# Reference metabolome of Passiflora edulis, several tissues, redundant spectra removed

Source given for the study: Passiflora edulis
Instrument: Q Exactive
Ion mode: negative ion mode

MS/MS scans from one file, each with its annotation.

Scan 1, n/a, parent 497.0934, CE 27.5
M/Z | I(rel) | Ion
153.019 | 100 | 
125.023 | 96 | C4H3N3O2-•
497.092 | 87 | precursor
165.018 | 80 | 
181.013 | 73 | 
193.013 | 65 | 
111.008 | 62 | 
137.023 | 60 | 
167.034 | 54 | 
209.008 | 54 | 
Result: Precursor ion composition C21H12F3N8O4-; no structure assigned.

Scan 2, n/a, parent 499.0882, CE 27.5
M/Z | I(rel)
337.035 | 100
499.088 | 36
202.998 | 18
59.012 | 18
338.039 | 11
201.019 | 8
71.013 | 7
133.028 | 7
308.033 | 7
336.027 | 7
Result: Likely formula C24H20O12 ([M-H]-, ion C24H19O12-).

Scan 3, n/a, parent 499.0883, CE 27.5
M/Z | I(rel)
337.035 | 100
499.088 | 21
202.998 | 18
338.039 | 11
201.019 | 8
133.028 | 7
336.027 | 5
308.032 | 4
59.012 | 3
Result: Likely formula C24H20O12 ([M-H]-, ion C24H19O12-).

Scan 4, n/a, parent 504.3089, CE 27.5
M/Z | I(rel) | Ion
279.233 | 100 | C18H31O2-
280.236 | 11 | 
78.958 | 7 | 
504.309 | 7 | precursor
277.217 | 4 | 
242.079 | 3 | 
Result: Likely formula C25H48NO7P ([M-H]-, ion C25H47NO7P-). Likely class: Glycerophospholipids.
Possible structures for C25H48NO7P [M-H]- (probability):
CCCCCC=CCC=CCCCCCCCC(=O)OCC(O)COP(=O)(O)OCCN(C)C (in silico), p=13%
CCCCCC=CCC=CCCCCCCCC(=O)OC(CO)COP(=O)(O)OCCN(C)C, p=13%
not listed, p=74%

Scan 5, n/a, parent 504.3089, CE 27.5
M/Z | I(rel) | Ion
279.233 | 100 | C18H31O2-
78.958 | 23 | 
504.309 | 22 | precursor
280.236 | 11 | 
224.069 | 10 | C7H15NO5P-
168.042 | 4 | 
152.995 | 3 | 
242.079 | 2 | 
Result: Likely formula C25H48NO7P ([M-H]-, ion C25H47NO7P-). Likely class: Glycerophospholipids.
Possible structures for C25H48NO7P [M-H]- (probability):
CCCCCC=CCC=CCCCCCCCC(=O)OCC(O)COP(=O)(O)OCCN(C)C (in silico), p=13%
CCCCCC=CCC=CCCCCCCCC(=O)OC(CO)COP(=O)(O)OCCN(C)C, p=13%
not listed, p=74%

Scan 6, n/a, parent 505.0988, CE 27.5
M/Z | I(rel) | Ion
505.099 | 100 | precursor
341.067 | 85 | C18H13O7-
313.072 | 52 | C17H13O6-
371.077 | 29 | C19H15O8-
461.109 | 21 | C22H21O11- (loss of CO2)
133.029 | 18 | 
311.056 | 16 | C17H11O6-
353.067 | 14 | C19H13O7-
385.055 | 13 | 
339.050 | 11 | 
Result: Likely formula C23H22O13 ([M-H]-, ion C23H21O13-).

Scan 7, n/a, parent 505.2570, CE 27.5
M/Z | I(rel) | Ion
277.217 | 100 | C18H29O2-
505.257 | 64 | precursor
152.995 | 40 | 
78.958 | 26 | 
278.220 | 11 | 
227.032 | 7 | 
96.968 | 2 | 
245.043 | 2 | 
Result: Lipid: LPG 18:3 (C24H43O9P, [M-H]-). The chain is known only by its carbons and double bonds.

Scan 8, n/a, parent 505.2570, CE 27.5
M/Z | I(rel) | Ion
277.217 | 100 | C18H29O2-
505.257 | 63 | precursor
152.995 | 42 | 
78.958 | 30 | 
278.221 | 11 | 
280.236 | 6 | 
156.006 | 6 | 
227.032 | 6 | 
279.232 | 3 | 
96.969 | 3 | 
Result: lysophosphatidylglycerol; LPG 18:3; C24H43O9P; [M-H]-. Double-bond position and branching are not determined.

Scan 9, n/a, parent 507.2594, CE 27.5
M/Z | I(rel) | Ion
477.249 | 100 | C26H37O8- (loss of CH2O)
489.249 | 95 | C27H37O8- (loss of H2O)
507.259 | 94 | precursor
447.239 | 25 | C25H35O7- (loss of C2H4O2)
189.018 | 18 | 
478.251 | 15 | 
317.212 | 15 | C20H29O3-
490.253 | 14 | 
331.228 | 12 | C21H31O3-
435.237 | 12 | 
Result: Ion formula C27H39O9-; adduct and structure open.

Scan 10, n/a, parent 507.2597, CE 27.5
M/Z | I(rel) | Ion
507.260 | 100 | precursor
477.249 | 80 | C26H37O8- (loss of CH2O)
489.249 | 69 | C27H37O8- (loss of H2O)
447.239 | 22 | C25H35O7- (loss of C2H4O2)
478.253 | 14 | 
490.253 | 13 | 
435.238 | 12 | 
189.019 | 12 | 
317.212 | 11 | C20H29O3-
331.227 | 10 | 
Result: Ion formula C27H39O9-; adduct and structure open.

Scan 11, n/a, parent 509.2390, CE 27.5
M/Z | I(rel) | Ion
509.239 | 100 | precursor
303.196 | 91 | C19H27O3-
347.186 | 33 | C20H27O5-
275.201 | 23 | C18H27O2-
304.199 | 11 | 
59.013 | 10 | 
257.191 | 8 | C18H25O-
71.013 | 7 | 
241.159 | 4 | 
348.188 | 4 | 
Result: Likely formula C26H38O10 ([M-H]-, ion C26H37O10-).

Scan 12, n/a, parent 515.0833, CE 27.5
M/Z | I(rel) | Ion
515.083 | 100 | precursor
324.027 | 57 | 
325.035 | 30 | 
59.013 | 21 | 
353.030 | 18 | 
352.023 | 14 | 
297.040 | 11 | C16H9O6-
189.990 | 7 | 
71.013 | 7 | 
89.023 | 5 | 
Result: Likely formula C24H20O13 ([M-H]-, ion C24H19O13-).

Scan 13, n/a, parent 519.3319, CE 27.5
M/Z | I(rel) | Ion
309.207 | 100 | C18H29O4-
183.138 | 34 | 
291.197 | 27 | C18H27O3-
227.128 | 27 | 
501.322 | 26 | C30H45O6- (loss of H2O)
165.128 | 16 | 
310.210 | 11 | 
185.117 | 7 | 
519.331 | 6 | precursor
502.325 | 5 | 
Result: Ion formula C30H47O7-; adduct and structure open.

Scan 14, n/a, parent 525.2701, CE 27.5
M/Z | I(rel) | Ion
525.270 | 100 | precursor
437.254 | 72 | C24H37O7- (loss of C3H4O3)
99.007 | 47 | 
465.249 | 39 | C25H37O8- (loss of C2H4O2)
447.238 | 35 | 
419.244 | 24 | C24H35O6-
477.249 | 24 | 
317.212 | 21 | C20H29O3-
345.206 | 19 | 
335.223 | 17 | C20H31O4-
Result: Ion formula C27H41O10-; adduct and structure open.

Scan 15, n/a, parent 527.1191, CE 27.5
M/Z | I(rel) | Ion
527.118 | 100 | precursor
275.056 | 50 | C14H11O6-
305.067 | 32 | C15H13O7-
365.088 | 31 | C17H17O9-
80.964 | 29 | 
283.061 | 16 | C16H11O5-
311.056 | 15 | C17H11O6-
437.088 | 13 | C23H17O9- (loss of C3H6O3)
59.012 | 12 | 
347.077 | 10 | C17H15O8-
Result: Ion formula C26H23O12-; adduct and structure open.

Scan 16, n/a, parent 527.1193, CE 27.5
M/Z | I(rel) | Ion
527.119 | 100 | precursor
275.056 | 64 | C14H11O6-
305.067 | 42 | C15H13O7-
365.087 | 33 | 
311.056 | 19 | C17H11O6-
80.964 | 18 | 
283.061 | 18 | 
347.077 | 12 | C17H15O8-
437.087 | 12 | 
78.958 | 10 | 
Result: Ion formula C26H23O12-; adduct and structure open.

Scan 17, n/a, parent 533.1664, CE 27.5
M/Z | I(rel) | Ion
353.103 | 100 | C20H17O6-
341.103 | 81 | C19H17O6-
371.113 | 74 | 
338.079 | 42 | C19H14O6-•
267.066 | 39 | C16H11O4-
309.077 | 32 | C18H13O5-
279.066 | 26 | C17H11O4-
294.053 | 24 | C17H10O5-•
323.056 | 24 | C18H11O6-
282.090 | 21 | C17H14O4-•
Result: Likely formula C26H30O12 ([M-H]-, ion C26H29O12-). Likely class: 2-arylbenzofuran flavonoids.
Possible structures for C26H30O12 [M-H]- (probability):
COc1cc(C2Oc3c(OC)cc(C=CC(=O)OC4OC(CO)C(O)C(O)C4O)cc3C2CO)ccc1O (in silico), p=12%
Aegineoside, COc1cc(C2Oc3c(OC)cc(C=CC(=O)O)cc3C2CO)ccc1OC1OC(CO)C(O)C(O)C1O, p=5%
not listed, p=83%

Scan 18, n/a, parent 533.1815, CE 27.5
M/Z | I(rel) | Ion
515.171 | 100 | C24H20FN10O3- (loss of H2O)
219.066 | 59 | 
485.161 | 57 | C23H18FN10O2- (loss of CH4O2)
176.047 | 51 | C8H6N3O2-
503.171 | 42 | C23H20FN10O3- (loss of CH2O)
175.039 | 40 | 
455.113 | 29 | C21H12FN10O2- (loss of C3H10O2)
473.161 | 27 | C22H18FN10O2- (loss of C2H4O2)
497.161 | 26 | C24H18FN10O2- (loss of 2 H2O)
516.174 | 21 | 
Result: Precursor ion composition C24H22FN10O4-; no structure assigned.

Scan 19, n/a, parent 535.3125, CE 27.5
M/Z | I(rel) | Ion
535.312 | 100 | precursor
475.291 | 45 | C24H43O9- (loss of C2H4O2)
313.239 | 36 | C18H33O4-
59.013 | 21 | 
71.013 | 11 | 
295.228 | 7 | C18H31O3-
89.023 | 6 | 
101.023 | 6 | 
476.295 | 6 | 
473.312 | 5 | C25H45O8- (loss of CH2O3)
Result: Ion formula C26H47O11-; adduct and structure open. Likely class: Fatty Acyls.

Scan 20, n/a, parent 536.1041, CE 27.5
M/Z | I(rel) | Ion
536.104 | 100 | precursor
150.031 | 54 | C6H4N3O2-
165.055 | 53 | 
149.024 | 46 | 
193.013 | 42 | 
165.018 | 38 | 
59.012 | 38 | 
125.023 | 38 | C4H3N3O2-•
195.065 | 37 | 
109.028 | 36 | C4H3N3O-•
Result: Ion C23H13F3N9O4-; neutral C23H14F3N9O4, RDBE 20; structure open.

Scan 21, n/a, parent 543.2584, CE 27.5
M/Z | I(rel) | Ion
543.257 | 100 | precursor
227.201 | 80 | 
163.039 | 71 | 
78.958 | 64 | 
152.995 | 58 | 
145.029 | 54 | 
105.018 | 38 | 
119.049 | 37 | 
241.012 | 31 | C6H10O8P-
251.056 | 21 | C12H11O6-
Result: LPI 14:0, C23H45O12P, [M-H]-; lysophosphatidylinositol by its class-specific fragments.

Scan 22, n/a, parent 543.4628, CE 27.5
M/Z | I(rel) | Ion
271.228 | 100 | C16H31O3-
225.222 | 36 | C15H29O-
272.229 | 9 | 
61.987 | 5 | 
223.206 | 3 | 
225.202 | 3 | 
408.294 | 3 | 
131.876 | 2 | 
312.998 | 2 | 
88.889 | 2 | 
Result: Ion formula C32H63O6-; adduct and structure open.

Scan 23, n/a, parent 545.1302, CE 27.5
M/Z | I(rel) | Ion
545.130 | 100 | precursor
353.067 | 27 | C19H13O7-
459.093 | 24 | C22H19O11- (loss of C4H6O2)
443.098 | 22 | C22H19O10-
369.061 | 16 | 
383.075 | 16 | 
297.076 | 14 | 
311.056 | 13 | C17H11O6-
283.061 | 13 | C16H11O5-
295.061 | 11 | C17H11O5-
Result: Ion formula C26H25O13-; adduct and structure open. Likely class: Flavonoids.

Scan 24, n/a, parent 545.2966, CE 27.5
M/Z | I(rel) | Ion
309.207 | 100 | C18H29O4-
291.196 | 32 | C18H27O3-
253.093 | 22 | C9H17O8-
310.211 | 11 | 
59.012 | 10 | 
545.295 | 9 | precursor
89.023 | 7 | 
101.023 | 7 | 
71.013 | 6 | 
211.133 | 5 | 
Result: Ion formula C27H45O11-; adduct and structure open.

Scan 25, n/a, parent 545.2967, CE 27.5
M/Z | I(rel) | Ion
309.207 | 100 | C18H29O4-
291.197 | 29 | C18H27O3-
253.093 | 28 | C9H17O8-
545.297 | 11 | precursor
310.210 | 10 | 
59.012 | 10 | 
101.023 | 8 | 
89.023 | 7 | 
71.012 | 7 | 
113.023 | 4 | 
Result: Ion formula C27H45O11-; adduct and structure open.

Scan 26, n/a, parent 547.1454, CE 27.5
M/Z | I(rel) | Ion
547.145 | 100 | precursor
281.082 | 17 | C17H13O4-
337.072 | 16 | C19H13O6-
427.103 | 10 | 
367.082 | 9 | C20H15O7-
457.114 | 6 | C23H21O10- (loss of C3H6O3)
309.077 | 5 | C18H13O5-
279.066 | 4 | C17H11O4-
267.066 | 4 | C16H11O4-
349.069 | 3 | 
Result: Likely formula C26H28O13 ([M-H]-, ion C26H27O13-). Likely class: Flavonoids.

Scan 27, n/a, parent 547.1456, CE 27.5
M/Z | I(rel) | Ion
547.145 | 100 | precursor
353.066 | 39 | C19H13O7-
383.077 | 25 | C20H15O8-
297.077 | 19 | C17H13O5-
457.114 | 15 | C23H21O10- (loss of C3H6O3)
295.061 | 12 | C17H11O5-
325.072 | 11 | C18H13O6-
487.125 | 8 | 
365.066 | 7 | 
117.033 | 6 | 
Result: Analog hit: Schaftoside | O=c1cc(-c2ccc(O)cc2)oc2c(C3OCC(O)C(O)C3O)c(O)c(C3OC(CO)C(O)C(O)C3O)c(O)c12 | [M-H]- | delta -15.9949 | -O. Formula C26H28O13, [M-H]-. Reads as one oxygen fewer (a deoxy form). The formula is firmer than the structure.

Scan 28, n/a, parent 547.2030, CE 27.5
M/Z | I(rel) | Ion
307.119 | 100 | C16H19O6-
337.129 | 71 | C17H21O7-
209.045 | 21 | C10H9O5-
167.034 | 21 | 
367.139 | 20 | 
265.108 | 19 | C14H17O5-
59.013 | 17 | 
427.161 | 14 | C20H27O10-
139.075 | 10 | 
125.023 | 10 | 
Result: Likely formula C24H36O14 ([M-H]-, ion C24H35O14-).

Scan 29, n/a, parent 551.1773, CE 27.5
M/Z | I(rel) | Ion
341.103 | 100 | C19H17O6-
371.113 | 93 | C20H19O7-
401.124 | 31 | C21H21O8-
167.034 | 25 | 
209.045 | 23 | 
299.092 | 21 | C17H15O5-
125.023 | 18 | 
59.013 | 17 | 
475.291 | 12 | 
413.124 | 12 | 
Result: Ion formula C26H31O13-; adduct and structure open.

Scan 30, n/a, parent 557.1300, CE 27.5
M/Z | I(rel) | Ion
557.130 | 100 | precursor
275.056 | 58 | C14H11O6-
305.066 | 29 | C15H13O7-
395.100 | 25 | 
311.056 | 15 | 
283.061 | 13 | C16H11O5-
437.088 | 11 | C23H17O9-
317.066 | 10 | C16H13O7-
59.012 | 9 | 
247.060 | 8 | 
Result: Likely formula C27H26O13 ([M-H]-, ion C27H25O13-).

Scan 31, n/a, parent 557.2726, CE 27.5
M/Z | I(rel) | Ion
557.273 | 100 | precursor
241.217 | 75 | C15H29O2-
78.958 | 66 | 
152.995 | 61 | 
241.011 | 31 | C6H10O8P-
96.968 | 14 | 
315.049 | 11 | C9H16O10P-
242.220 | 7 | 
377.210 | 5 | C18H34O6P-
223.001 | 2 | 
Result: Fragments are those of a lysophosphatidylinositol. Mass fits LPI 15:0, C24H47O12P, as [M-H]-. The spectrum gives chain length, not branching or attachment site.

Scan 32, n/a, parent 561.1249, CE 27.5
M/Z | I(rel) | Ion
295.061 | 100 | C17H11O5-
267.066 | 55 | C16H11O4-
475.088 | 38 | C22H19O12- (loss of C4H6O2)
325.071 | 26 | C18H13O6-
369.061 | 14 | 
339.051 | 13 | C18H11O7-
327.051 | 12 | 
543.112 | 11 | 
133.029 | 10 | 
307.061 | 9 | C18H11O5-
Result: Ion formula C26H25O14-; adduct and structure open.

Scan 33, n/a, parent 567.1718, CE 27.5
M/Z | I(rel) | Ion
387.109 | 100 | C20H19O8-
357.098 | 95 | C19H17O7-
167.034 | 38 | 
417.120 | 36 | C21H21O9-
209.045 | 28 | 
315.088 | 24 | C17H15O6-
447.130 | 18 | C22H23O10-
239.056 | 17 | C11H11O6-
123.044 | 16 | 
567.171 | 16 | precursor
Result: Likely formula C26H32O14 ([M-H]-, ion C26H31O14-).

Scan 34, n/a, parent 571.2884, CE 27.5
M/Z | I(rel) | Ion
571.288 | 100 | precursor
255.233 | 75 | C16H31O2-
78.958 | 61 | 
152.995 | 61 | 
241.011 | 33 | 
96.968 | 15 | 
315.049 | 10 | C9H16O10P-
256.236 | 7 | 
391.225 | 6 | 
223.000 | 2 | 
Result: LPI 16:0, C25H49O12P, [M-H]-; lysophosphatidylinositol by its class-specific fragments.

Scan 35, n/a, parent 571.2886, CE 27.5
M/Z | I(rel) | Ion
571.289 | 100 | precursor
255.233 | 74 | C16H31O2-
78.958 | 71 | 
152.995 | 66 | 
241.012 | 34 | C6H10O8P-
96.968 | 17 | 
315.049 | 11 | C9H16O10P-
391.226 | 7 | C19H36O6P-
256.236 | 7 | 
69.946 | 2 | 
Result: Level 3: LPI 16:0 | C25H49O12P | [M-H]-.

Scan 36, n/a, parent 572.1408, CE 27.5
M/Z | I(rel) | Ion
545.130 | 100 | C26H25O13- (loss of HCN)
353.066 | 39 | C19H13O7-
572.141 | 36 | precursor
443.098 | 21 | C22H19O10-
383.077 | 19 | C20H15O8-
297.076 | 18 | 
546.133 | 17 | 
311.056 | 14 | 
459.093 | 10 | C22H19O11-
295.061 | 9 | 
Result: Likely formula C27H27NO13 ([M-H]-, ion C27H26NO13-).

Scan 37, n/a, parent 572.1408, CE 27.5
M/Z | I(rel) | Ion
545.130 | 100 | C26H25O13- (loss of HCN)
353.067 | 31 | C19H13O7-
383.077 | 25 | C20H15O8-
443.098 | 19 | C22H19O10-
546.134 | 16 | 
297.076 | 14 | C17H13O5-
369.061 | 11 | 
459.093 | 10 | C22H19O11-
399.072 | 10 | C20H15O9-
311.056 | 9 | C17H11O6-
Result: Likely formula C27H27NO13 ([M-H]-, ion C27H26NO13-).

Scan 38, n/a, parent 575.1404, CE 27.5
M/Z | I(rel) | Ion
575.140 | 100 | precursor
471.093 | 58 | C23H19O11-
351.051 | 34 | C19H11O7-
503.119 | 31 | C24H23O12- (loss of C3H4O2)
323.055 | 25 | 
383.077 | 23 | C20H15O8-
311.056 | 22 | 
353.066 | 22 | 
557.131 | 21 | C27H25O13- (loss of H2O)
295.061 | 21 | 
Result: Ion formula C27H27O14-; adduct and structure open. Likely class: Flavonoids.
